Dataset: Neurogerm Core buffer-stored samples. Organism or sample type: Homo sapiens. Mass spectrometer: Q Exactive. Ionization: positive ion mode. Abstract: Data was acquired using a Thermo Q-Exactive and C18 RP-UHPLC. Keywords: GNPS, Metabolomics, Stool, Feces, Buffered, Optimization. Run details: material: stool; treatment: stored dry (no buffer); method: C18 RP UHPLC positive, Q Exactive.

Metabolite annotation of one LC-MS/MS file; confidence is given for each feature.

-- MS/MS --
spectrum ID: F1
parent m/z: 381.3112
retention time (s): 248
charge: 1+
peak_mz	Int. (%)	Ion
67.0545	10	C5H7+
72.0810	100	C4H10N+
81.0700	14	C6H9+
83.0856	8	C6H11+
89.1073	72	C4H13N2+
95.0856	15	C7H11+
98.0601	9	C5H8NO+
125.0961	9	C8H13O+
126.0912	7	C7H12NO+
229.1954	10
292.2268	8	C18H30NO2+ loss of C4H11NO
346.2745	17	C22H36NO2+ loss of H2O + NH3
363.3007	49	C22H39N2O2+ loss of H2O
381.3123	21	precursor
Annotation: C22H41N2O3+; most likely C22H40N2O3 as [M+H]+. No structure assigned. (p = 0.81).
Structure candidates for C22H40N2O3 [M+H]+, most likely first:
  CCCCCC(O)C=CC1CCC(=O)C1CCCCC(=O)NCCCCN (in silico) (11%)
  none of these (89%)

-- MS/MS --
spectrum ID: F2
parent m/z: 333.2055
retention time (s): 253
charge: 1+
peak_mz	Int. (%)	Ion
93.0698	48	C7H9+
95.0855	41	C7H11+
121.0649	25	C8H9O+
121.1011	42	C9H13+
145.1011	27	C11H13+ loss of C9H16O4
175.0757	27	C11H11O2+ loss of C9H18O2
180.1018	28
245.1540	25	C16H21O2+ loss of C4H8O2
263.1634	42	C16H23O3+ loss of C4H6O
281.1744	32	C16H25O4+ loss of C4H4
287.1998	41	C19H27O2+ loss of CH2O2
297.1856	50	C20H25O2+ loss of 2 H2O
299.1849	28
315.1955	100	C20H27O3+ loss of H2O
Annotation: Composition C20H29O4+; not identified further. (p = 0.99).
Structure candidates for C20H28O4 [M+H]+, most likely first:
  CC1CCC2(CO)C(C(=O)O)=CCCC2C1(C)CCc1ccoc1 (7%)
  CC1CC(O)C2(C)C(C(=O)O)=CCCC2C1(C)CCc1ccoc1 (6%)
  none of these (87%)

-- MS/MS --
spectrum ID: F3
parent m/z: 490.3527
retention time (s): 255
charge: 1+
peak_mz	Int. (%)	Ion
123.0803	25	C8H11O+
135.0804	68	C9H11O+
147.0804	37	C10H11O+
149.0960	28	C10H13O+
159.1169	10	C12H15+
161.1324	37	C12H17+
180.1018	13	C10H14NO2+
255.2106	38	C19H27+
273.2209	100	C19H29O+
383.2955	12	C26H39O2+ loss of C3H9NO3
395.2945	27	C27H39O2+ loss of C2H9NO3
412.3209	97	C27H42NO2+ loss of C2H6O3
413.3254	12
443.3155	42	C28H43O4+ loss of CH5NO
Annotation: Composition C29H48NO5+; not identified further. Class: Steroids and steroid derivatives. (p = 0.97)

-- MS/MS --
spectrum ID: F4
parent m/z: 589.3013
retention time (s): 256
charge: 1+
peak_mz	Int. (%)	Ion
83.0856	5	C6H11+
180.1018	26	C10H14NO2+
269.1275	5	C16H17N2O2+
343.1284	14	C18H19N2O5+
390.1817	18	C23H24N3O3+ loss of C10H17NO3
391.1892	8	C25H27O4+ loss of C8H14N4O2
392.1972	11	C23H26N3O3+ loss of C10H15NO3
406.2132	13	C24H28N3O3+ loss of C9H13NO3
432.1903	5	C25H26N3O4+ loss of C8H15NO2
450.2021	29	C25H28N3O5+ loss of C8H13NO
464.2178	95	C26H30N3O5+ loss of C7H11NO
465.2249	100	C28H33O6+ loss of C5H8N4
466.2322	25	C26H32N3O5+ loss of C7H9NO
589.3022	39	precursor
Annotation: C33H41N4O6+; most likely C33H40N4O6 as [M+H]+. No structure assigned. Class: Tetrapyrroles and derivatives. (p = 0.95).
Structure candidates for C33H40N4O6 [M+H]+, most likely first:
  CCC1=C(C)C(=CC2=NC(=Cc3[nH]c(CC4NC(=O)C(C)=C4CC)c(C)c3CCC(=O)O)C(CCC(=O)O)=C2C)NC1=O (in silico) (14%)
  none of these (86%)

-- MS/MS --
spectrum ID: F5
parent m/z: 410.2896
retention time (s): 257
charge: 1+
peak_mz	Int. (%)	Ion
81.0700	28	C6H9+
83.0856	49	C6H11+
91.0540	41	C7H7+
105.0699	40	C8H9+
117.0696	30	C9H9+
126.0913	63
168.1024	29	C9H14NO2+
180.1019	37	C10H14NO2+
257.1537	49
321.2205	70	C23H29O+ loss of H11NO4
339.2322	100	C23H31O2+ loss of H9NO3
351.2512	33	C21H35O4+ loss of C2H5NO
357.2439	67	C23H33O3+ loss of 2 H2O + NH3
375.2545	38	C23H35O4+ loss of H2O + NH3
Annotation: Composition C23H40NO5+; not identified further. (p = 0.98)

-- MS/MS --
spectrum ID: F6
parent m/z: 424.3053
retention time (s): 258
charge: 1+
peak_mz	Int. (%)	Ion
81.0700	17	C6H9+
83.0855	9	C6H11+
95.0855	8	C7H11+
101.0595	9	C5H9O2+
107.0857	15	C8H11+
109.1011	10	C8H13+
145.1012	8	C11H13+
149.0961	8	C10H13O+
168.1015	9	C9H14NO2+
299.1379	16
353.2484	31	C24H33O2+ loss of H9NO3
371.2581	100	C24H35O3+ loss of 2 H2O + NH3
372.2601	15
389.2705	10	C24H37O4+ loss of H2O + NH3
Annotation: Composition C24H42NO5+; not identified further. Class: Steroids and steroid derivatives. (p = 1.00)

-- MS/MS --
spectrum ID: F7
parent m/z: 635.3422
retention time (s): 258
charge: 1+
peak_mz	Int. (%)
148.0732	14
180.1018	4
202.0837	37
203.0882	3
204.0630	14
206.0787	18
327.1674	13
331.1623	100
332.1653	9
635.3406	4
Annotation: No confident match or formula.

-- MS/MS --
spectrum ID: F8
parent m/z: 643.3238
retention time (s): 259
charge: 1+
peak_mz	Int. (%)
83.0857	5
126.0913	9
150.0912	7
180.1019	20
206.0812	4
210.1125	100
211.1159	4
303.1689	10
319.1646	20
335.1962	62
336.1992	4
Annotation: Not annotated.

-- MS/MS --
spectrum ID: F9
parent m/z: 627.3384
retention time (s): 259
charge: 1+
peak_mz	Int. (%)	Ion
55.0547	7	C4H7+
83.0857	14	C6H11+
126.0913	25	C7H12NO+
162.1125	18	C7H16NO3+
166.0863	18	C9H12NO2+
180.1019	28	C10H14NO2+
184.0969	14	C9H14NO3+
291.1698	12	C16H23N2O3+
359.1609	15	C19H23N2O5+
377.1708	100	C19H25N2O6+
378.1745	9
466.2347	17	C26H32N3O5+ loss of C7H15NO3
484.2441	17	C26H34N3O6+ loss of C7H13NO2
502.2547	46	C26H36N3O7+ loss of C7H11NO
Annotation: C33H47N4O8+; most likely C33H46N4O8 as [M+H]+. No structure assigned. (p = 0.93)

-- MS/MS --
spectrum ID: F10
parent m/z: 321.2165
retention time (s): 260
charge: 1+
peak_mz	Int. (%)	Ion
83.0856	5	C6H11+
126.0913	8	C7H12NO+ loss of C11H17NO2
136.1120	31	C9H14N+ loss of C9H15NO3
178.1226	9	C11H16NO+ loss of C7H13NO2
196.1331	100	C11H18NO2+ loss of C7H11NO
197.1366	6
261.1957	17	C16H25N2O+ loss of C2H4O2
321.2165	11	precursor
Annotation: Tentative composition C18H29N2O3+. (p = 0.81)

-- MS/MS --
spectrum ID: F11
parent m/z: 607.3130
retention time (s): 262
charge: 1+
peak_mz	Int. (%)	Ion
168.1019	13	C9H14NO2+
180.1019	36	C10H14NO2+
289.1537	13	C16H21N2O3+
299.1382	44	C17H19N2O3+
301.1534	44	C17H21N2O3+
333.1836	19
346.1912	40	C22H24N3O+
348.2072	45	C22H26N3O+
392.1972	14	C23H26N3O3+
406.2122	25	C24H28N3O3+
421.2350	21
464.2178	100	C26H30N3O5+ loss of C7H13NO2
465.2249	56	C28H33O6+ loss of C5H10N4O
589.3016	43	C33H41N4O6+ loss of H2O
Annotation: C33H43N4O7+; most likely C33H42N4O7 as [M+H]+. No structure assigned. (p = 0.93)

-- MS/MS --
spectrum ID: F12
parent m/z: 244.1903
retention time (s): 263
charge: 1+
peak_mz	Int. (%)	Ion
81.0700	8	C6H9+ loss of C7H17NO3
83.0857	9	C6H11+ loss of C7H15NO3
95.0855	8	C7H11+ loss of C6H15NO3
97.1011	5	C7H13+ loss of C6H13NO3
107.0855	6	C8H11+ loss of C5H15NO3
121.1011	6	C9H13+ loss of C4H13NO3
163.1480	14	C12H19+ loss of CH7NO3
173.1321	5	C13H17+ loss of H9NO3
180.1748	25	C12H22N+ loss of CH2O2 + H2O
181.1588	6	C12H21O+ loss of CH5NO2
208.1693	5	C13H22NO+ loss of 2 H2O
226.1803	100	C13H24NO2+ loss of H2O
226.2169	4
227.1835	6
Annotation: C13H26NO3+; most likely C13H25NO3 as [M+H]+. No structure assigned. Class: Fatty Acyls. (p = 0.98).
Structure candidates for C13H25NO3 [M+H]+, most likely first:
  13-amino-13-oxotridecanoic acid, NC(=O)CCCCCCCCCCCC(=O)O (in silico) (21%)
  none of these (79%)

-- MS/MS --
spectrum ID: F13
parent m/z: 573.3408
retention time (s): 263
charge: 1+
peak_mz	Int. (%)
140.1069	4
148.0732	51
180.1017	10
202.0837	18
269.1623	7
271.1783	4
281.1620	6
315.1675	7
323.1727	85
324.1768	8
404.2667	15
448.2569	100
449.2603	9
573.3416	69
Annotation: Not annotated.

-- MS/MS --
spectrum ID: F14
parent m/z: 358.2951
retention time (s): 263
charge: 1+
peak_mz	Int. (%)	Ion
62.0604	21	C2H8NO+
67.0546	8	C5H7+
69.0702	7	C5H9+
74.0603	7	C3H8NO+
81.0700	11	C6H9+
95.0855	9	C7H11+
109.1011	8	C8H13+
184.1696	9	C11H22NO+ loss of C9H18O3
210.1486	5
228.1596	9	C12H22NO3+ loss of C8H18O
246.1696	7	C12H24NO4+ loss of C8H16
340.2847	67	C20H38NO3+ loss of H2O
341.2877	9
358.2953	100	precursor
Annotation: Composition C20H40NO4+; not identified further. (p = 1.00)

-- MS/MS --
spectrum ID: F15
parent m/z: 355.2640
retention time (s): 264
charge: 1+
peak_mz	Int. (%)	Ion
81.0700	27	C6H9+
93.0698	17	C7H9+
95.0855	14	C7H11+
105.0699	20	C8H9+
107.0856	15	C8H11+
131.0854	12	C10H11+
133.1012	16	C10H13+
135.1167	14	C10H15+
145.1012	15	C11H13+
147.1167	13	C11H15+
159.1167	19	C12H15+ loss of C12H20O2
161.1326	13	C12H17+ loss of C12H18O2
213.1636	18	C16H21+ loss of C8H14O2
355.2639	100	precursor
Annotation: Composition C24H35O2+; not identified further. (p = 1.00).
Structure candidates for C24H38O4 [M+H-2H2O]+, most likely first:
  Apocholic acid, CC(CCC(=O)O)C1CCC2=C3CCC4CC(O)CCC4(C)C3CC(O)C21C (33%)
  CC(CCC(=O)O)C1CCC2C3C(O)CC4CCC=CC4(C)C3CC(O)C12C (11%)
  none of these (56%)

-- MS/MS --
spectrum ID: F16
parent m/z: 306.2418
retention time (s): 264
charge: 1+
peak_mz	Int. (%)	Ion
55.0547	2	C4H7+
69.0702	2	C5H9+
80.0496	23	C5H6N+
83.0857	3	C6H11+
126.0913	3	C7H12NO+ loss of C12H20O
138.0915	1	C8H12NO+ loss of C11H20O
180.1019	30	C10H14NO2+ loss of C9H18
181.1054	6
306.2421	100	precursor
Annotation: Composition C19H32NO2+; not identified further. (p = 1.00).
Structure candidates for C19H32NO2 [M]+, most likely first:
  14-pyridin-1-ium-1-yltetradecanoic acid, O=C(O)CCCCCCCCCCCCC[n+]1ccccc1 (27%)
  none of these (73%)

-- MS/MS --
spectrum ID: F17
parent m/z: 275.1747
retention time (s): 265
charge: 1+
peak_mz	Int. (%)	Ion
122.0964	35	C8H12N+ loss of C8H11NO2
150.0914	100	C9H12NO+ loss of C7H11NO
151.0948	6
152.1071	3
189.0435	6
275.1759	4	precursor
Annotation: Composition C16H23N2O2+; not identified further. Another ion of the same compound would help confirm this. (p = 0.94)

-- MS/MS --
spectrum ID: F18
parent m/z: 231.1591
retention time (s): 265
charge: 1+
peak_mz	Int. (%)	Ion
69.0702	20	C5H9+ loss of C7H14O4
81.0699	13	C6H9+ loss of C6H14O4
83.0856	19	C6H11+ loss of C6H12O4
93.0699	18	C7H9+ loss of C5H14O4
95.0855	10	C7H11+ loss of C5H12O4
97.0648	14	C6H9O+ loss of C6H14O3
107.0856	16	C8H11+ loss of C4H12O4
109.1012	10	C8H13+ loss of C4H10O4
111.0804	12	C7H11O+ loss of C5H12O3
121.1009	15	C9H13+ loss of C3H10O4
149.1325	95	C11H17+ loss of CH6O4
167.1430	100	C11H19O+ loss of CH2O2 + H2O
168.1463	8
185.1534	44	C11H21O2+ loss of CH2O2
Annotation: C12H23O4+; most likely C12H22O4 as [M+H]+. No structure assigned. (p = 1.00).
Structure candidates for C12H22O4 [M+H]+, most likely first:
  Dodecanedioic acid, O=C(O)CCCCCCCCCCC(=O)O (40%)
  none of these (60%)

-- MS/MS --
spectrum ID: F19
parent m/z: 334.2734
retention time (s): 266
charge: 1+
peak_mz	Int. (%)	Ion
58.0656	14	C3H8N+
91.0542	45	C7H7+
92.0575	2
210.1125	1
242.2113	23	C14H28NO2+ loss of C7H8
243.2146	2
334.2737	100	precursor
Annotation: C21H36NO2+; most likely C21H36NO2 as [M]+. No structure assigned. (p = 0.98).
Structure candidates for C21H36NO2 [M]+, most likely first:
  C[N+](C)(CCCCCCCCCCCC(=O)O)Cc1ccccc1 (in silico) (20%)
  none of these (80%)

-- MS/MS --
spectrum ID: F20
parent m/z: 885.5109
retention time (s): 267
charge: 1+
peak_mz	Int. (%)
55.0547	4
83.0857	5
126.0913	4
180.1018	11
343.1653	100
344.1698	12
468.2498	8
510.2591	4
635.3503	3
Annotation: No confident match or formula.
